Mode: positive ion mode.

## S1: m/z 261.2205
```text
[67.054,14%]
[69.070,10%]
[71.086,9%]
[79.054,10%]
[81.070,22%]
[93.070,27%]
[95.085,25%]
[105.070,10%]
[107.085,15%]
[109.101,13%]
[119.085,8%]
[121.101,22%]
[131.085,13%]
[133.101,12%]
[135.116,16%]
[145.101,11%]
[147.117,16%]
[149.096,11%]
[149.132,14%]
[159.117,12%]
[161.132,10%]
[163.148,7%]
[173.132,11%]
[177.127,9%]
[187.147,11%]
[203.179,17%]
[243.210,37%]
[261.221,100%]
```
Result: Composition C18H29O+; not identified further. Likely class: Fatty Acyls. Observed at 6.9 min.
Fragment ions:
  67.054: C5H7+ (C13H22O lost)
  69.070: C5H9+ (C13H20O lost)
  71.086: C5H11+ (C13H18O lost)
  79.054: C6H7+ (C12H22O lost)
  81.070: C6H9+ (C12H20O lost)
  93.070: C7H9+ (C11H20O lost)
  95.085: C7H11+ (C11H18O lost)
  105.070: C8H9+ (C10H20O lost)
  107.085: C8H11+ (C10H18O lost)
  109.101: C8H13+ (C10H16O lost)
  119.085: C9H11+ (C9H18O lost)
  121.101: C9H13+ (C9H16O lost)
  131.085: C10H11+ (C8H18O lost)
  133.101: C10H13+ (C8H16O lost)
  135.116: C10H15+ (C8H14O lost)
  145.101: C11H13+ (C7H16O lost)
  147.117: C11H15+ (C7H14O lost)
  149.096: C10H13O+ (C8H16 lost)
  149.132: C11H17+ (C7H12O lost)
  159.117: C12H15+ (C6H14O lost)
  161.132: C12H17+ (C6H12O lost)
  163.148: C12H19+ (C6H10O lost)
  173.132: C13H17+ (C5H12O lost)
  177.127: C12H17O+ (C6H12 lost)
  187.147: C14H19+ (C4H10O lost)
  203.179: C15H23+ (C3H6O lost)
  243.210: C18H27+ (H2O lost)
  261.221: precursor

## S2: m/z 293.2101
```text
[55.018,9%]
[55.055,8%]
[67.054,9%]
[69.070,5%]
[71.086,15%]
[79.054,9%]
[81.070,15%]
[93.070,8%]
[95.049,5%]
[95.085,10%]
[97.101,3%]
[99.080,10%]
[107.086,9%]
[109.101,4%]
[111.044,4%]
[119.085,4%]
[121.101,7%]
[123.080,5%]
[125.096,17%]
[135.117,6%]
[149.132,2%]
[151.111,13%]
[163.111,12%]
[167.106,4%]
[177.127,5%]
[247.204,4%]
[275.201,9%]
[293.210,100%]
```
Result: Composition C18H29O3+; not identified further. Observed at 6.9 min.
Fragment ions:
  55.018: C3H3O+
  55.055: C4H7+
  67.054: C5H7+
  69.070: C5H9+
  71.086: C5H11+
  79.054: C6H7+
  81.070: C6H9+
  93.070: C7H9+
  95.049: C6H7O+ (C12H22O2 lost)
  95.085: C7H11+ (C11H18O3 lost)
  97.101: C7H13+ (C11H16O3 lost)
  99.080: C6H11O+ (C12H18O2 lost)
  107.086: C8H11+ (C10H18O3 lost)
  109.101: C8H13+ (C10H16O3 lost)
  111.044: C6H7O2+ (C12H22O lost)
  119.085: C9H11+ (C9H18O3 lost)
  121.101: C9H13+ (C9H16O3 lost)
  123.080: C8H11O+ (C10H18O2 lost)
  125.096: C8H13O+ (C10H16O2 lost)
  135.117: C10H15+ (C8H14O3 lost)
  149.132: C11H17+ (C7H12O3 lost)
  151.111: C10H15O+ (C8H14O2 lost)
  163.111: C11H15O+ (C7H14O2 lost)
  167.106: C10H15O2+ (C8H14O lost)
  177.127: C12H17O+ (C6H12O2 lost)
  275.201: C18H27O2+ (H2O lost)
  293.210: precursor

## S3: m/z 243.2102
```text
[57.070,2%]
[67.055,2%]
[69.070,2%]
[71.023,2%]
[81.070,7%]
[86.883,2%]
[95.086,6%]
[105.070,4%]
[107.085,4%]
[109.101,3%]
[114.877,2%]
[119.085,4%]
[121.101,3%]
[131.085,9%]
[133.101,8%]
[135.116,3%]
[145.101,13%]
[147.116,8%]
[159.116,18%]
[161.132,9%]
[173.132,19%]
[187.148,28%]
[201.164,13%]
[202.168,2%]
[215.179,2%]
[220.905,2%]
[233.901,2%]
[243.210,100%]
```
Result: Composition C18H27+; not identified further. Observed at 6.9 min.
Fragment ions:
  57.070: C4H9+ (C14H18 lost)
  67.055: C5H7+ (C13H20 lost)
  69.070: C5H9+ (C13H18 lost)
  81.070: C6H9+ (C12H18 lost)
  95.086: C7H11+ (C11H16 lost)
  105.070: C8H9+ (C10H18 lost)
  107.085: C8H11+ (C10H16 lost)
  109.101: C8H13+ (C10H14 lost)
  119.085: C9H11+ (C9H16 lost)
  121.101: C9H13+ (C9H14 lost)
  131.085: C10H11+ (C8H16 lost)
  133.101: C10H13+ (C8H14 lost)
  135.116: C10H15+ (C8H12 lost)
  145.101: C11H13+ (C7H14 lost)
  147.116: C11H15+ (C7H12 lost)
  159.116: C12H15+ (C6H12 lost)
  161.132: C12H17+ (C6H10 lost)
  173.132: C13H17+ (C5H10 lost)
  187.148: C14H19+ (C4H8 lost)
  201.164: C15H21+ (C3H6 lost)
  215.179: C16H23+ (C2H4 lost)
  243.210: precursor

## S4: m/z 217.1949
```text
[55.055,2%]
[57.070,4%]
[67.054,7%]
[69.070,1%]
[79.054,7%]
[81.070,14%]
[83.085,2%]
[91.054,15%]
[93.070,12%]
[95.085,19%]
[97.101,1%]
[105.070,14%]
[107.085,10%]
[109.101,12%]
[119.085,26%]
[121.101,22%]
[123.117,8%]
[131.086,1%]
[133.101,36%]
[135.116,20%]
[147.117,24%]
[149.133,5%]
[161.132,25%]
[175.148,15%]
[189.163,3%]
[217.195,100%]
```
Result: Composition C16H25+; not identified further. Observed at 6.9 min.
Fragment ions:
  55.055: C4H7+ (C12H18 lost)
  57.070: C4H9+ (C12H16 lost)
  67.054: C5H7+ (C11H18 lost)
  69.070: C5H9+ (C11H16 lost)
  79.054: C6H7+ (C10H18 lost)
  81.070: C6H9+ (C10H16 lost)
  83.085: C6H11+ (C10H14 lost)
  91.054: C7H7+ (C9H18 lost)
  93.070: C7H9+ (C9H16 lost)
  95.085: C7H11+ (C9H14 lost)
  105.070: C8H9+ (C8H16 lost)
  107.085: C8H11+ (C8H14 lost)
  109.101: C8H13+ (C8H12 lost)
  119.085: C9H11+ (C7H14 lost)
  121.101: C9H13+ (C7H12 lost)
  123.117: C9H15+ (C7H10 lost)
  133.101: C10H13+ (C6H12 lost)
  135.116: C10H15+ (C6H10 lost)
  147.117: C11H15+ (C5H10 lost)
  149.133: C11H17+ (C5H8 lost)
  161.132: C12H17+ (C4H8 lost)
  175.148: C13H19+ (C3H6 lost)
  189.163: C14H21+ (C2H4 lost)
  217.195: precursor

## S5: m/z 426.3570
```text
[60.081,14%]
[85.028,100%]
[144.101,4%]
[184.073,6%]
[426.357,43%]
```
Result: Composition C25H48NO4+; not identified further. Observed at 6.9 min.
Fragment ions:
  60.081: C3H10N+
  85.028: C4H5O2+
  426.357: precursor

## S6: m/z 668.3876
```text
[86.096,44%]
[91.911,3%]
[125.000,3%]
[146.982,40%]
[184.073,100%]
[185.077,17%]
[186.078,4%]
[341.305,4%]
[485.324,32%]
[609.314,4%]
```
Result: Composition C33H60NNaO9P+; not identified further. Observed at 6.9 min.
Fragment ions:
  86.096: C5H12N+
  146.982: C2H5NaO4P+
  341.305: C21H41O3+

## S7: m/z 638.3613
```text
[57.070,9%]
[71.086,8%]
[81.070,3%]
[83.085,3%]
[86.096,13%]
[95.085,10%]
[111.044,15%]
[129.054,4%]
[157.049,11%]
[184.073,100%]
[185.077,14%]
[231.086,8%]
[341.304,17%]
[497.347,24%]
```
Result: Composition C30H57NO11P+; not identified further. Likely class: Glycerophospholipids. Observed at 7.0 min.
Fragment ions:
  57.070: C4H9+
  71.086: C5H11+
  86.096: C5H12N+
  95.085: C7H11+
  111.044: C6H7O2+
  157.049: C7H9O4+
  184.073: C5H15NO4P+
  231.086: C10H15O6+
  341.304: C21H41O3+
  497.347: C28H49O7+ (C2H8NO4P lost)

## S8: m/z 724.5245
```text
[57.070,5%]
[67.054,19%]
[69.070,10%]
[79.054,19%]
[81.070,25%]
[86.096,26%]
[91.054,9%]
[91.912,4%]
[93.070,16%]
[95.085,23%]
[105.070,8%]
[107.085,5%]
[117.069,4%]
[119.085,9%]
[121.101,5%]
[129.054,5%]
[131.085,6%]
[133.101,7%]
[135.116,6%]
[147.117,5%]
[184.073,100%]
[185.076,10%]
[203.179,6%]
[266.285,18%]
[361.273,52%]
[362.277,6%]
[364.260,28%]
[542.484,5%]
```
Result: Composition C41H75NO7P+; not identified further. Observed at 7.0 min.
Fragment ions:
  57.070: C4H9+
  67.054: C5H7+
  69.070: C5H9+
  79.054: C6H7+
  81.070: C6H9+
  86.096: C5H12N+
  91.054: C7H7+
  93.070: C7H9+
  95.085: C7H11+
  105.070: C8H9+
  107.085: C8H11+
  117.069: C9H9+
  119.085: C9H11+
  121.101: C9H13+
  129.054: C6H9O3+
  131.085: C10H11+
  133.101: C10H13+
  135.116: C10H15+
  147.117: C11H15+
  184.073: C5H15NO4P+
  203.179: C15H23+
  361.273: C23H37O3+
  364.260: C18H39NO4P+

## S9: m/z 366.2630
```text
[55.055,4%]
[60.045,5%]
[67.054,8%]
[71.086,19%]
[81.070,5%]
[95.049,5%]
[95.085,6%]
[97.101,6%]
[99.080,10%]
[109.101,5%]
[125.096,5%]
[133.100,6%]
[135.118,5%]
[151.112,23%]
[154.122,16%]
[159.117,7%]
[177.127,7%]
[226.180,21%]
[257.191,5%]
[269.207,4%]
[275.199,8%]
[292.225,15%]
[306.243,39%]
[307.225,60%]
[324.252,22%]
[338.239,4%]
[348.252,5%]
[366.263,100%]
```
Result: Composition C21H36NO4+; not identified further. Observed at 7.0 min.
Fragment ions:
  55.055: C4H7+
  60.045: C2H6NO+
  67.054: C5H7+
  71.086: C5H11+
  81.070: C6H9+
  95.049: C6H7O+
  95.085: C7H11+
  97.101: C7H13+
  99.080: C6H11O+
  109.101: C8H13+
  125.096: C8H13O+
  133.100: C10H13+
  135.118: C10H15+
  151.112: C10H15O+
  154.122: C9H16NO+
  159.117: C12H15+
  177.127: C12H17O+ (C9H19NO3 lost)
  226.180: C13H24NO2+ (C8H12O2 lost)
  257.191: C18H25O+ (C3H11NO3 lost)
  275.199: C18H27O2+ (C3H9NO2 lost)
  306.243: C19H32NO2+ (C2H4O2 lost)
  307.225: C19H31O3+ (C2H5NO lost)
  324.252: C19H34NO3+ (C2H2O lost)
  348.252: C21H34NO3+ (H2O lost)
  366.263: precursor

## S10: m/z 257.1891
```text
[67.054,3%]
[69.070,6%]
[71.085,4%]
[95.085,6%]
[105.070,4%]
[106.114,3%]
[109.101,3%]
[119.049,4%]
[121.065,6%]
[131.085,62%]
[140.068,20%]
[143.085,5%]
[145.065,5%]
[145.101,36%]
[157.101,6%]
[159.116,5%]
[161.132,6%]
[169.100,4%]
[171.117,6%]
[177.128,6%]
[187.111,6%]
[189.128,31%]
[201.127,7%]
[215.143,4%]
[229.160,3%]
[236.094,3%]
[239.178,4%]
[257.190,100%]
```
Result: Composition C18H25O+; not identified further. Observed at 7.0 min.
Fragment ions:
  67.054: C5H7+ (C13H18O lost)
  69.070: C5H9+ (C13H16O lost)
  71.085: C5H11+ (C13H14O lost)
  95.085: C7H11+ (C11H14O lost)
  105.070: C8H9+ (C10H16O lost)
  109.101: C8H13+ (C10H12O lost)
  119.049: C8H7O+ (C10H18 lost)
  121.065: C8H9O+ (C10H16 lost)
  131.085: C10H11+ (C8H14O lost)
  143.085: C11H11+ (C7H14O lost)
  145.065: C10H9O+ (C8H16 lost)
  145.101: C11H13+ (C7H12O lost)
  157.101: C12H13+ (C6H12O lost)
  159.116: C12H15+ (C6H10O lost)
  161.132: C12H17+ (C6H8O lost)
  169.100: C13H13+ (C5H12O lost)
  171.117: C13H15+ (C5H10O lost)
  177.128: C12H17O+ (C6H8 lost)
  187.111: C13H15O+ (C5H10 lost)
  189.128: C13H17O+ (C5H8 lost)
  201.127: C14H17O+ (C4H8 lost)
  215.143: C15H19O+ (C3H6 lost)
  239.178: C18H23+ (H2O lost)
  257.190: precursor

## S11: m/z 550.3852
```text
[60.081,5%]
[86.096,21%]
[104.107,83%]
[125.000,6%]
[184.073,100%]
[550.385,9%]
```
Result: LPC 20:1, C28H56NO7P, [M+H]+; lysophosphatidylcholine by its class-specific fragments. Observed at 7.0 min.
Fragment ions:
  60.081: C3H10N+
  86.096: C5H12N+
  104.107: C5H14NO+
  125.000: C2H6O4P+
  184.073: C5H15NO4P+
  550.385: precursor

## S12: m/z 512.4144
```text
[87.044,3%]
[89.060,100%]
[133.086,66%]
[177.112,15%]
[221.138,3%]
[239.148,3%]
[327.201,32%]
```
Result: Likely formula C26H54O8 ([M+NH4]+, ion C26H58NO8+). Observed at 7.0 min.
Fragment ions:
  89.060: C4H9O2+
  133.086: C6H13O3+
  177.112: C8H17O4+
  327.201: C14H31O8+ (C12H27N lost)
Structure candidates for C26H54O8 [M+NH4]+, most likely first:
  Dodecylheptaglycol, CCCCCCCCCCCCOCCOCCOCCOCCOCCOCCOCCO (0.30)
  CCCCCCCCCCC(C)OCCOCCOCCOCCOCCOCCOCCO (in silico) (0.05)
  something else (0.65)

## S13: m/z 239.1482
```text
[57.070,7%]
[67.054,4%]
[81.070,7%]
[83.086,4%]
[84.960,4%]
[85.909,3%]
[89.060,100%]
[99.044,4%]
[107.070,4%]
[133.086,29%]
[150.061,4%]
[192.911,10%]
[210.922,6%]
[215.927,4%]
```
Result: Composition C10H23O6+; not identified further. Possibly formed in the source. Observed at 7.0 min.
Fragment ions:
  57.070: C4H9+ (C6H14O6 lost)
  81.070: C6H9+ (C4H14O6 lost)
  89.060: C4H9O2+ (C6H14O4 lost)
  99.044: C5H7O2+ (C5H16O4 lost)
  133.086: C6H13O3+ (C4H10O3 lost)

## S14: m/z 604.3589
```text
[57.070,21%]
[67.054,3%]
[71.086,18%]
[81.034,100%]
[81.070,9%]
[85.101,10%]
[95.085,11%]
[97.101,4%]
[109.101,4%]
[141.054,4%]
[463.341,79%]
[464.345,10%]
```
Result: Composition C30H55NO9P+; not identified further. Observed at 7.1 min.
Fragment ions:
  57.070: C4H9+
  71.086: C5H11+
  81.034: C5H5O+
  81.070: C6H9+
  85.101: C6H13+
  95.085: C7H11+
  97.101: C7H13+
  109.101: C8H13+
  141.054: C7H9O3+
  463.341: C28H47O5+ (C2H8NO4P lost)

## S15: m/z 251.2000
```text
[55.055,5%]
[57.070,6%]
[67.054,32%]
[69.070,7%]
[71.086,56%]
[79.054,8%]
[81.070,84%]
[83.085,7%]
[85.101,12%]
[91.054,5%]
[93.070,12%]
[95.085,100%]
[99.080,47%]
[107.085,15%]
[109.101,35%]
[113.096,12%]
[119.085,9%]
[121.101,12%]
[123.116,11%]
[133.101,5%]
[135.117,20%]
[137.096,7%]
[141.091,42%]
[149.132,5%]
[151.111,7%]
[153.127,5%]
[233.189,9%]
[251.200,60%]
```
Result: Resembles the [M+H-H2O]+ spectrum of FA 18:2;O (m/z 279.2319); the precursor differs by -C2H4. That gives C16H27O2+. The scaffold is a hypothesis. Observed at 7.1 min.
Fragment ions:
  55.055: C4H7+ (C12H20O2 lost)
  57.070: C4H9+ (C12H18O2 lost)
  67.054: C5H7+ (C11H20O2 lost)
  69.070: C5H9+ (C11H18O2 lost)
  71.086: C5H11+ (C11H16O2 lost)
  79.054: C6H7+ (C10H20O2 lost)
  81.070: C6H9+ (C10H18O2 lost)
  83.085: C6H11+ (C10H16O2 lost)
  85.101: C6H13+ (C10H14O2 lost)
  91.054: C7H7+ (C9H20O2 lost)
  93.070: C7H9+ (C9H18O2 lost)
  95.085: C7H11+ (C9H16O2 lost)
  99.080: C6H11O+ (C10H16O lost)
  107.085: C8H11+ (C8H16O2 lost)
  109.101: C8H13+ (C8H14O2 lost)
  113.096: C7H13O+ (C9H14O lost)
  119.085: C9H11+ (C7H16O2 lost)
  121.101: C9H13+ (C7H14O2 lost)
  123.116: C9H15+ (C7H12O2 lost)
  133.101: C10H13+ (C6H14O2 lost)
  135.117: C10H15+ (C6H12O2 lost)
  137.096: C9H13O+ (C7H14O lost)
  149.132: C11H17+ (C5H10O2 lost)
  153.127: C10H17O+ (C6H10O lost)
  233.189: C16H25O+ (H2O lost)
  251.200: precursor

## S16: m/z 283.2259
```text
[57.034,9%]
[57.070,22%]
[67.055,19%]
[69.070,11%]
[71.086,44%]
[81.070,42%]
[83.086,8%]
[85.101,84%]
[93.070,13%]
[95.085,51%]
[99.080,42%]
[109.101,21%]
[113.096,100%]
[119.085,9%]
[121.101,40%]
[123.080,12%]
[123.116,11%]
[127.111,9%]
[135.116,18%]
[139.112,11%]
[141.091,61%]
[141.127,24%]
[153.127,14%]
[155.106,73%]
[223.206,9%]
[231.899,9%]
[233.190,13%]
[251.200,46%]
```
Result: Composition C17H31O3+; not identified further. Observed at 7.1 min.
Fragment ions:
  57.034: C3H5O+
  57.070: C4H9+
  67.055: C5H7+
  69.070: C5H9+
  71.086: C5H11+
  81.070: C6H9+
  83.086: C6H11+
  85.101: C6H13+ (C11H18O3 lost)
  93.070: C7H9+ (C10H22O3 lost)
  95.085: C7H11+ (C10H20O3 lost)
  99.080: C6H11O+ (C11H20O2 lost)
  109.101: C8H13+ (C9H18O3 lost)
  113.096: C7H13O+ (C10H18O2 lost)
  119.085: C9H11+ (C8H20O3 lost)
  121.101: C9H13+ (C8H18O3 lost)
  123.080: C8H11O+ (C9H20O2 lost)
  123.116: C9H15+ (C8H16O3 lost)
  127.111: C8H15O+ (C9H16O2 lost)
  135.116: C10H15+ (C7H16O3 lost)
  139.112: C9H15O+ (C8H16O2 lost)
  141.091: C8H13O2+ (C9H18O lost)
  141.127: C9H17O+ (C8H14O2 lost)
  153.127: C10H17O+ (C7H14O2 lost)
  155.106: C9H15O2+ (C8H16O lost)
  223.206: C15H27O+ (C2H4O2 lost)
  233.190: C16H25O+ (CH6O2 lost)
  251.200: C16H27O2+ (CH4O lost)

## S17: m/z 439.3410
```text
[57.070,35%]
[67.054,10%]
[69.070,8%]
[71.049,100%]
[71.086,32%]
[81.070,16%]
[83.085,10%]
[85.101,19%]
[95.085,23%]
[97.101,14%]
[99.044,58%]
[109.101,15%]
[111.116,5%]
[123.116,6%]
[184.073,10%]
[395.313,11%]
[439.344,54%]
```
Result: Composition C26H47O5+; not identified further. Observed at 7.1 min.
Fragment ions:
  57.070: C4H9+
  67.054: C5H7+
  69.070: C5H9+
  71.049: C4H7O+
  71.086: C5H11+
  81.070: C6H9+
  83.085: C6H11+
  85.101: C6H13+
  95.085: C7H11+
  97.101: C7H13+
  99.044: C5H7O2+
  109.101: C8H13+
  111.116: C8H15+
  123.116: C9H15+
  439.344: precursor

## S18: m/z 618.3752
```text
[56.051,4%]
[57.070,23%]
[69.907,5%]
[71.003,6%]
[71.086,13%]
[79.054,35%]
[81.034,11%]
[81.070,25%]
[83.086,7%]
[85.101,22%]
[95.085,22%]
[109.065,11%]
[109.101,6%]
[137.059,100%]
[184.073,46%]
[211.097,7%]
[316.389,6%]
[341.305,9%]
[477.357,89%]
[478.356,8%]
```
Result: Composition C31H57NO9P+; not identified further. Observed at 7.1 min.
Fragment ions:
  57.070: C4H9+
  71.086: C5H11+
  79.054: C6H7+
  81.034: C5H5O+
  81.070: C6H9+
  83.086: C6H11+
  85.101: C6H13+
  95.085: C7H11+
  109.065: C7H9O+
  109.101: C8H13+
  137.059: C8H9O2+
  184.073: C5H15NO4P+
  211.097: C11H15O4+
  341.305: C21H41O3+
  477.357: C29H49O5+ (C2H8NO4P lost)

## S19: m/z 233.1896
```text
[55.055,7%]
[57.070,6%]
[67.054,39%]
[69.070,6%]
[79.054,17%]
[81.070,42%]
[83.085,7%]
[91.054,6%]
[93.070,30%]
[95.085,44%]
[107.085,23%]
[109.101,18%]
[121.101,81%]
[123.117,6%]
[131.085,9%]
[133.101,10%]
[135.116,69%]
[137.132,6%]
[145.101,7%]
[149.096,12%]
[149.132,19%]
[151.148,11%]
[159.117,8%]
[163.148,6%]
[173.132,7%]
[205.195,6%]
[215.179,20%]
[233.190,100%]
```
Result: Composition C16H25O+; not identified further. Observed at 7.1 min.
Fragment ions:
  55.055: C4H7+ (C12H18O lost)
  57.070: C4H9+ (C12H16O lost)
  67.054: C5H7+ (C11H18O lost)
  69.070: C5H9+ (C11H16O lost)
  79.054: C6H7+ (C10H18O lost)
  81.070: C6H9+ (C10H16O lost)
  83.085: C6H11+ (C10H14O lost)
  91.054: C7H7+ (C9H18O lost)
  93.070: C7H9+ (C9H16O lost)
  95.085: C7H11+ (C9H14O lost)
  107.085: C8H11+ (C8H14O lost)
  109.101: C8H13+ (C8H12O lost)
  121.101: C9H13+ (C7H12O lost)
  123.117: C9H15+ (C7H10O lost)
  131.085: C10H11+ (C6H14O lost)
  133.101: C10H13+ (C6H12O lost)
  135.116: C10H15+ (C6H10O lost)
  137.132: C10H17+ (C6H8O lost)
  145.101: C11H13+ (C5H12O lost)
  149.096: C10H13O+ (C6H12 lost)
  149.132: C11H17+ (C5H8O lost)
  151.148: C11H19+ (C5H6O lost)
  159.117: C12H15+ (C4H10O lost)
  163.148: C12H19+ (C4H6O lost)
  173.132: C13H17+ (C3H8O lost)
  205.195: C15H25+ (CO lost)
  215.179: C16H23+ (H2O lost)
  233.190: precursor

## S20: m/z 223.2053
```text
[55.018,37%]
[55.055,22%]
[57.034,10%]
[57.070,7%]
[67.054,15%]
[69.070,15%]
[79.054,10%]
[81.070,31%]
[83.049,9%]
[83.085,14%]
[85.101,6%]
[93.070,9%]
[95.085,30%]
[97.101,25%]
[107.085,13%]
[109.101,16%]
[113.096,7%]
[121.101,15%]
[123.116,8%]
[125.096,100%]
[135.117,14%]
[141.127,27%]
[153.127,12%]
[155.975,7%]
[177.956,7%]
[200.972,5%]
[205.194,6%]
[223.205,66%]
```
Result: Composition C15H27O+; not identified further. Observed at 7.2 min.
Fragment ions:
  55.018: C3H3O+ (C12H24 lost)
  55.055: C4H7+ (C11H20O lost)
  57.034: C3H5O+ (C12H22 lost)
  57.070: C4H9+ (C11H18O lost)
  67.054: C5H7+ (C10H20O lost)
  69.070: C5H9+ (C10H18O lost)
  79.054: C6H7+ (C9H20O lost)
  81.070: C6H9+ (C9H18O lost)
  83.049: C5H7O+ (C10H20 lost)
  83.085: C6H11+ (C9H16O lost)
  85.101: C6H13+ (C9H14O lost)
  93.070: C7H9+ (C8H18O lost)
  95.085: C7H11+ (C8H16O lost)
  97.101: C7H13+ (C8H14O lost)
  107.085: C8H11+ (C7H16O lost)
  109.101: C8H13+ (C7H14O lost)
  113.096: C7H13O+ (C8H14 lost)
  121.101: C9H13+ (C6H14O lost)
  123.116: C9H15+ (C6H12O lost)
  125.096: C8H13O+ (C7H14 lost)
  135.117: C10H15+ (C5H12O lost)
  141.127: C9H17O+ (C6H10 lost)
  153.127: C10H17O+ (C5H10 lost)
  205.194: C15H25+ (H2O lost)
  223.205: precursor

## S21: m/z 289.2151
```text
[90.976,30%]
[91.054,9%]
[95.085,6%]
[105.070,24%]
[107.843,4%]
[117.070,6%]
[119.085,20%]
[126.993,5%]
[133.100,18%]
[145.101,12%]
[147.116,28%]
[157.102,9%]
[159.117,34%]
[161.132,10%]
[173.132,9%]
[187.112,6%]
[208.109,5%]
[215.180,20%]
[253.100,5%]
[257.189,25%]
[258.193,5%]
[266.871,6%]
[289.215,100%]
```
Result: Composition C19H29O2+; not identified further. Observed at 7.2 min.
Fragment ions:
  91.054: C7H7+ (C12H22O2 lost)
  95.085: C7H11+ (C12H18O2 lost)
  105.070: C8H9+ (C11H20O2 lost)
  117.070: C9H9+ (C10H20O2 lost)
  119.085: C9H11+ (C10H18O2 lost)
  133.100: C10H13+ (C9H16O2 lost)
  145.101: C11H13+ (C8H16O2 lost)
  147.116: C11H15+ (C8H14O2 lost)
  157.102: C12H13+ (C7H16O2 lost)
  159.117: C12H15+ (C7H14O2 lost)
  161.132: C12H17+ (C7H12O2 lost)
  173.132: C13H17+ (C6H12O2 lost)
  187.112: C13H15O+ (C6H14O lost)
  215.180: C16H23+ (C3H6O2 lost)
  257.189: C18H25O+ (CH4O lost)
  289.215: precursor

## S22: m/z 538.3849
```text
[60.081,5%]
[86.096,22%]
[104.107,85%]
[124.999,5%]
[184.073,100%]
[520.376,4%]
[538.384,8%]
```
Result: [M+H]+ of LPC 19:0, C27H56NO7P (rule-based lipid annotation). Observed at 7.2 min.
Fragment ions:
  60.081: C3H10N+
  86.096: C5H12N+
  104.107: C5H14NO+
  124.999: C2H6O4P+
  184.073: C5H15NO4P+
  538.384: precursor

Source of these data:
Sample origin: Mus musculus
Instrument: Q Exactive
Preparation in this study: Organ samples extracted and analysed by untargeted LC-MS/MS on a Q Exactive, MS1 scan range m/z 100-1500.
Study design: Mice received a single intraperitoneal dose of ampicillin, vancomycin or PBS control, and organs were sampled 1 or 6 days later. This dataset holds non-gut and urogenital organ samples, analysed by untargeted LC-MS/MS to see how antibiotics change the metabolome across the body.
Sample: sex: female; material: heart
Study: ABX 3D Mouse Plates 22-28
